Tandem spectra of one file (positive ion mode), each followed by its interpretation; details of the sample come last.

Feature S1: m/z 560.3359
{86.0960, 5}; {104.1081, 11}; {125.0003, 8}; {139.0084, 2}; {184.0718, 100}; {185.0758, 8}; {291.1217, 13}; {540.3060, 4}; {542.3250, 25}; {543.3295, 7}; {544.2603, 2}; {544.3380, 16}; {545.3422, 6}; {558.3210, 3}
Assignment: Assigned ions: 291.1217 C16H19O5+, 125.0003 C2H6O4P+, 86.0960 C5H12N+. Composition C28H51NO8P+; not identified further. Class: Glycerophospholipids. Estimated probability 0.99. RT = 380 s

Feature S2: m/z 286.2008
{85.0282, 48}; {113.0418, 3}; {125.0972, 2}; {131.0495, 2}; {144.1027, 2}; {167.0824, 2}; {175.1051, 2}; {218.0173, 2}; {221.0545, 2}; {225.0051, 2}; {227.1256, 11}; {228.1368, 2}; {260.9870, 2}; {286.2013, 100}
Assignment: [M+H]+ of CAR 8:1, C15H27NO4 (rule-based lipid annotation). RT = 226 s

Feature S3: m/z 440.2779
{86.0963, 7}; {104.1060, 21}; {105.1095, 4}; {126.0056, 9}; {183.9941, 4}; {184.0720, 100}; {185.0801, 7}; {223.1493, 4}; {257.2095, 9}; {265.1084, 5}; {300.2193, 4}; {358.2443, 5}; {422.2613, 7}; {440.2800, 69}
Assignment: Fragment formulas: 257.2095 C15H29O3+, 185.0801 C9H13O4+, 184.0720 C5H15NO4P+, 104.1060 C5H14NO+, 86.0963 C5H12N+. LPC 12:0, C20H42NO7P, [M+H]+; lysophosphatidylcholine by its class-specific fragments. RT = 372 s

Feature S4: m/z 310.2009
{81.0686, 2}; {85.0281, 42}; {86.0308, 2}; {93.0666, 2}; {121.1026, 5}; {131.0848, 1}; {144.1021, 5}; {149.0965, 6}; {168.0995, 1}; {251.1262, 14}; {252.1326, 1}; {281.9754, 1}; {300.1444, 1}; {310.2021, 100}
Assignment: Level 3: CAR 10:3 | C17H27NO4 | [M+H]+. RT = 265 s

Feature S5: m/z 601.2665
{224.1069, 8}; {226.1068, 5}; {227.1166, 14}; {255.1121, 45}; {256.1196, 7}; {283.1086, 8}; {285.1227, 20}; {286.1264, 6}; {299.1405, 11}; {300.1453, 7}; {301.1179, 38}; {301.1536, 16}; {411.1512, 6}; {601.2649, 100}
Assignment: Fragment formulas: 301.1179 C16H17N2O4+, 255.1121 C15H15N2O2+. Ion C33H37N4O7+, likely [M+H]+ of C33H36N4O7; structure open. Class: Tetrapyrroles and derivatives. Estimated probability 0.95. RT = 238 s

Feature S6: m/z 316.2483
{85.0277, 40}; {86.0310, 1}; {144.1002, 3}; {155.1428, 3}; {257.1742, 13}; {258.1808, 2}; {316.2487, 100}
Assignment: Peaks explained: 257.1742 C14H25O4+, 155.1428 C10H19O+, 85.0277 C4H5O2+. CAR 10:0, C17H33NO4, [M+H]+; acylcarnitine by its class-specific fragments. RT = 334 s

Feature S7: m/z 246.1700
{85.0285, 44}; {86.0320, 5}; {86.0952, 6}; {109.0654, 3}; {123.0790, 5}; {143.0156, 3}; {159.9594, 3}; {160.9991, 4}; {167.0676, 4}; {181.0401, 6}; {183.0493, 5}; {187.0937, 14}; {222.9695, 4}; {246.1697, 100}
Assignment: Composition C12H24NO4+; not identified further. Estimated probability 0.97. RT = 146 s

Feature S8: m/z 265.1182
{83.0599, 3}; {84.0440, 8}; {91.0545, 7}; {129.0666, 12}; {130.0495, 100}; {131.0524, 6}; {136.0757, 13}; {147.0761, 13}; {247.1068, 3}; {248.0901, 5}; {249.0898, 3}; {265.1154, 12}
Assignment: Neutral losses: C5H7NO3 (pyroglutamic acid) to 136.0757. Neutral formula C13H16N2O4 ([M+H]+); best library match Phenylacetylglutamine, SMILES NC(=O)CCC(NC(=O)Cc1ccccc1)C(=O)O. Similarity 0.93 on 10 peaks. RT = 151 s

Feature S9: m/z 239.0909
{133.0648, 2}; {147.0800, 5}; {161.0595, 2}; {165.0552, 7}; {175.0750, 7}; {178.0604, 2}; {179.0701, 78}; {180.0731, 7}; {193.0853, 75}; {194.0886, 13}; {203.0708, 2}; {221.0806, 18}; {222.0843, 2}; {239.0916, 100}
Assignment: Fragment formulas: 221.0806 C12H13O4+, 193.0853 C11H13O3+, 179.0701 C10H11O3+, 175.0750 C11H11O2+. Composition C12H15O5+; not identified further. Estimated probability 1.00. RT = 201 s

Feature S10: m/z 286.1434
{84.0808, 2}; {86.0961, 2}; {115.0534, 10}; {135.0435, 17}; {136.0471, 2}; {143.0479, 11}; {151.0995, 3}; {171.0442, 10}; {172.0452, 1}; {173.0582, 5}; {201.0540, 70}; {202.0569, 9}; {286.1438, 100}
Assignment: Losses: C5H11N (piperidine) to 201.0540. C17H19NO3, seen as [M+H]+. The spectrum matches Piperine, O=C(C=CC=Cc1ccc2c(c1)OCO2)N1CCCCC1 (MSI level 2). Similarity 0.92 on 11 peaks. RT = 383 s

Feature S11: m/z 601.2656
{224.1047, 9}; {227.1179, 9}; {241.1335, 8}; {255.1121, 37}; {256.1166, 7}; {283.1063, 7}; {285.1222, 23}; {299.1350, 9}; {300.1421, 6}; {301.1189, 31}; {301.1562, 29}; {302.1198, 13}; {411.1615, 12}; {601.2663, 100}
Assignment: Ion C33H37N4O7+, likely [M+H]+ of C33H36N4O7; structure open. Class: Tetrapyrroles and derivatives. Estimated probability 0.93. RT = 239 s

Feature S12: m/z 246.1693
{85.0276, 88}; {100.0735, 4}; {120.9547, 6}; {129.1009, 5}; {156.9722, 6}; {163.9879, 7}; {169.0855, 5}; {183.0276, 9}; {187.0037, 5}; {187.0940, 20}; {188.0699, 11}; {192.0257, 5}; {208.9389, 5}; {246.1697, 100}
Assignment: Composition C12H24NO4+; not identified further. Estimated probability 0.95. RT = 145 s

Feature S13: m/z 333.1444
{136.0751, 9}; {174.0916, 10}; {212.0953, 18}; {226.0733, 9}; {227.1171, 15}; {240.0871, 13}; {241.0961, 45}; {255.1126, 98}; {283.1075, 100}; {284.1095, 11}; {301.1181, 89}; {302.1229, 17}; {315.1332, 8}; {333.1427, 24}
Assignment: Ion C17H21N2O5+, likely [M+H]+ of C17H20N2O5; structure open. Estimated probability 0.93. RT = 249 s

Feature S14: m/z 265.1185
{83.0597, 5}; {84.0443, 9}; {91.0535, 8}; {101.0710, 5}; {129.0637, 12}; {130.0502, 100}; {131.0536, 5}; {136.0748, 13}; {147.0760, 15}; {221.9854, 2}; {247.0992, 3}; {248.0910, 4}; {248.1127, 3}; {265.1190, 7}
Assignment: Assigned ions: 147.0760 C5H11N2O3+, 136.0748 C8H10NO+, 130.0502 C5H8NO3+. Phenylacetylglutamine, C13H16N2O4, [M+H]+, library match (level 2). SMILES OC(=O)C(CCC(N)=O)NC(=O)Cc1ccccc1. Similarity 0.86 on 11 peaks. RT = 148 s

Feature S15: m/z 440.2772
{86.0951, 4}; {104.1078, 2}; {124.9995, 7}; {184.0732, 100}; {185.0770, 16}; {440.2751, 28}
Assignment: Main product ions: 184.0732 C5H15NO4P+, 124.9995 C2H6O4P+. LPC 12:0, C20H42NO7P, [M+H]+; lysophosphatidylcholine by its class-specific fragments. RT = 360 s

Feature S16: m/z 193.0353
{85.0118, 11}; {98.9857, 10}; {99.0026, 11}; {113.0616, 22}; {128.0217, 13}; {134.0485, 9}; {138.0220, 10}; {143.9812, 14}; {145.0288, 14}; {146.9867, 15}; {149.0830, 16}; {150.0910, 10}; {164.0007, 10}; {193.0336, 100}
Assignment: Unknown. RT = 166 s

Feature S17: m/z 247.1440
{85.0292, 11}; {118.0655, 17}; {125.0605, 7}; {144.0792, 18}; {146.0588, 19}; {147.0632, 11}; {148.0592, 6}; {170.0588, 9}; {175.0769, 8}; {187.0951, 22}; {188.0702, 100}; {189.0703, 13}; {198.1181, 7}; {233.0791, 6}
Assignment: Fragment formulas: 188.0702 C11H10NO2+, 146.0588 C9H8NO+. Composition C14H19N2O2+; not identified further. Estimated probability 0.99. RT = 134 s

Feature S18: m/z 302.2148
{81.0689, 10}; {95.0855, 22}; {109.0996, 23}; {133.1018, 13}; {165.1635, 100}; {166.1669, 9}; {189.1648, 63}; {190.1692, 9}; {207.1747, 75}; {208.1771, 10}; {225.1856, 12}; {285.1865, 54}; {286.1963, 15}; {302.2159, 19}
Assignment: Composition C16H32NO2S+; not identified further. Class: Fatty Acyls. Estimated probability 0.97. RT = 375 s

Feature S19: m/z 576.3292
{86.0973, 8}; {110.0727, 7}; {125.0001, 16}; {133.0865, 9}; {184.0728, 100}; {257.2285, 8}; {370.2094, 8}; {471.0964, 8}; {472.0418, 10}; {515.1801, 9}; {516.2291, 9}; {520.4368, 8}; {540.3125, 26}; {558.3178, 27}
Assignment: Composition C28H51NO9P+; not identified further. Estimated probability 0.91. RT = 318 s

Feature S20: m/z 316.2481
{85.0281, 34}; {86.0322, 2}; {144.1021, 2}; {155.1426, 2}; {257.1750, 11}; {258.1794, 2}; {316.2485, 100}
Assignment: Lipid: CAR 10:0 (C17H33NO4, [M+H]+). RT = 333 s

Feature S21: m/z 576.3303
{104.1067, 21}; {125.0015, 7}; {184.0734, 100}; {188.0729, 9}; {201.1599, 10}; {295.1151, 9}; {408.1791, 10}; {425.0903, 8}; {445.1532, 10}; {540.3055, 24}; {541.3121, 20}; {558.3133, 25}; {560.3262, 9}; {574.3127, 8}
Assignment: Composition C28H51NO9P+; not identified further. Estimated probability 0.95. RT = 319 s

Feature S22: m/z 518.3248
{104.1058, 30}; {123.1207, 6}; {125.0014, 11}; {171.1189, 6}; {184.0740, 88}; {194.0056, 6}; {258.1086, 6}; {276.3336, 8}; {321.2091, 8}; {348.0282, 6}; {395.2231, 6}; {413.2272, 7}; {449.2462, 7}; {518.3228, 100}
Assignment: Level 3: LPC 18:3 | C26H48NO7P | [M+H]+. RT = 367 s

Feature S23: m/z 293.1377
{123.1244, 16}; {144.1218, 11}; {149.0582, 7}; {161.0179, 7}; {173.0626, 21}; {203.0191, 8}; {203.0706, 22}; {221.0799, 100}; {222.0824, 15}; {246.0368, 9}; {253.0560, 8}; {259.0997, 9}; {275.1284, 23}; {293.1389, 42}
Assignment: Composition C16H21O5+; not identified further. Estimated probability 0.97. RT = 263 s

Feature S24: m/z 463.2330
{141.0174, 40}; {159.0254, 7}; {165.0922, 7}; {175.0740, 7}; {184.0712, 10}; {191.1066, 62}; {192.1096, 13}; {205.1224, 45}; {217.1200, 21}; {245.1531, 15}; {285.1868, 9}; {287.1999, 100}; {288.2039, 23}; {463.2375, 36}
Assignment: Composition C25H35O8+; not identified further. Estimated probability 0.98. RT = 381 s

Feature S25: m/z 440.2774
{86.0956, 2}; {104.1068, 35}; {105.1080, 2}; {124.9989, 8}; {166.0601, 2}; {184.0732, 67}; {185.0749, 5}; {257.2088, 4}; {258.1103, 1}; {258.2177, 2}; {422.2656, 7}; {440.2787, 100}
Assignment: lysophosphatidylcholine; LPC 12:0; C20H42NO7P; [M+H]+. RT = 369 s

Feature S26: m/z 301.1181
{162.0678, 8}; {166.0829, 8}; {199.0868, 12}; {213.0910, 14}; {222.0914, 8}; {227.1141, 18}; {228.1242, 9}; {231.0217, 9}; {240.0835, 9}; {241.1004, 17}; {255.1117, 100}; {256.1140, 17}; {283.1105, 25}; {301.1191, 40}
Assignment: Peaks explained: 255.1117 C15H15N2O2+, 222.0914 C15H12NO+, 213.0910 C14H13O2+, 199.0868 C12H11N2O+. Composition C16H17N2O4+; not identified further. Estimated probability 0.98. RT = 240 s

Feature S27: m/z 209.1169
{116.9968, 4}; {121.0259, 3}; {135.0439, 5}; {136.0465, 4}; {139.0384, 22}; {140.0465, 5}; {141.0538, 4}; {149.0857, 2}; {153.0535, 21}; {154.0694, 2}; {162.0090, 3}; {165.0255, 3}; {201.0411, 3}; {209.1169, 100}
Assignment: Composition C12H17O3+; not identified further. Estimated probability 1.00. RT = 378 s

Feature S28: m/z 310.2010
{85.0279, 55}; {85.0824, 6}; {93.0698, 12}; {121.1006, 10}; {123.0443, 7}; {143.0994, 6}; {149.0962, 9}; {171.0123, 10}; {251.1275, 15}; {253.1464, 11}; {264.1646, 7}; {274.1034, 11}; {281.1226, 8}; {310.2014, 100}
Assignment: Fragment formulas: 251.1275 C14H19O4+, 149.0962 C10H13O+, 123.0443 C7H7O2+, 121.1006 C9H13+, 93.0698 C7H9+, 85.0279 C4H5O2+. acylcarnitine; CAR 10:3; C17H27NO4; [M+H]+. RT = 271 s

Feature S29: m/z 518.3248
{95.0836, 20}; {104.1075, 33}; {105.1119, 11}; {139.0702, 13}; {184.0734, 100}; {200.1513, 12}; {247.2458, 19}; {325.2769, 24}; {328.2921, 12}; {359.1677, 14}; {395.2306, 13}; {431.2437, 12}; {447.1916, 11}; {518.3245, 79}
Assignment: LPC 18:3, C26H48NO7P, [M+H]+; lysophosphatidylcholine by its class-specific fragments. RT = 373 s

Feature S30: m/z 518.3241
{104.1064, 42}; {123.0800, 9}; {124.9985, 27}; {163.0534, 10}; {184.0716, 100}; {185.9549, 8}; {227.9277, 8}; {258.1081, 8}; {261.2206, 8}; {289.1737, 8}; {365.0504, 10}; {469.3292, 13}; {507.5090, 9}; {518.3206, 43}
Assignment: [M+H]+ of LPC 18:3, C26H48NO7P (rule-based lipid annotation). RT = 366 s

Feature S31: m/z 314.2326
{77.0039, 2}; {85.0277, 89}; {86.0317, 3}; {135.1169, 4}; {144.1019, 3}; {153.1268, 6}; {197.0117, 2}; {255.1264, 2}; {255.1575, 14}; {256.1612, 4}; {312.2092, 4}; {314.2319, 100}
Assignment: Lipid: CAR 10:1 (C17H31NO4, [M+H]+). RT = 308 s

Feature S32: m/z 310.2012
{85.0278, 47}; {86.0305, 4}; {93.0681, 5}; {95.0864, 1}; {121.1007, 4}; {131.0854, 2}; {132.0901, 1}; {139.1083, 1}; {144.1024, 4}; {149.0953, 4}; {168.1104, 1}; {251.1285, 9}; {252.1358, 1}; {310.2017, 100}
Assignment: CAR 10:3, C17H27NO4, [M+H]+; acylcarnitine by its class-specific fragments. RT = 266 s

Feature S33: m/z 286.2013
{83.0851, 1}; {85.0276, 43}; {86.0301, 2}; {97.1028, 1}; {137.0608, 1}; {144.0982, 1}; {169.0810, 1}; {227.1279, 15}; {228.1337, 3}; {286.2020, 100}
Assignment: [M+H]+ of CAR 8:1, C15H27NO4; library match, given at the level the spectrum supports. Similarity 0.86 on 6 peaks. RT = 227 s

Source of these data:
Sample origin: Homo sapiens
Acquired on: maXis 4G
Preparation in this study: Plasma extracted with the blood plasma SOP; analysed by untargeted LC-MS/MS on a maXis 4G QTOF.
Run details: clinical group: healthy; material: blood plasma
Title: Nobel twin study blood plasma
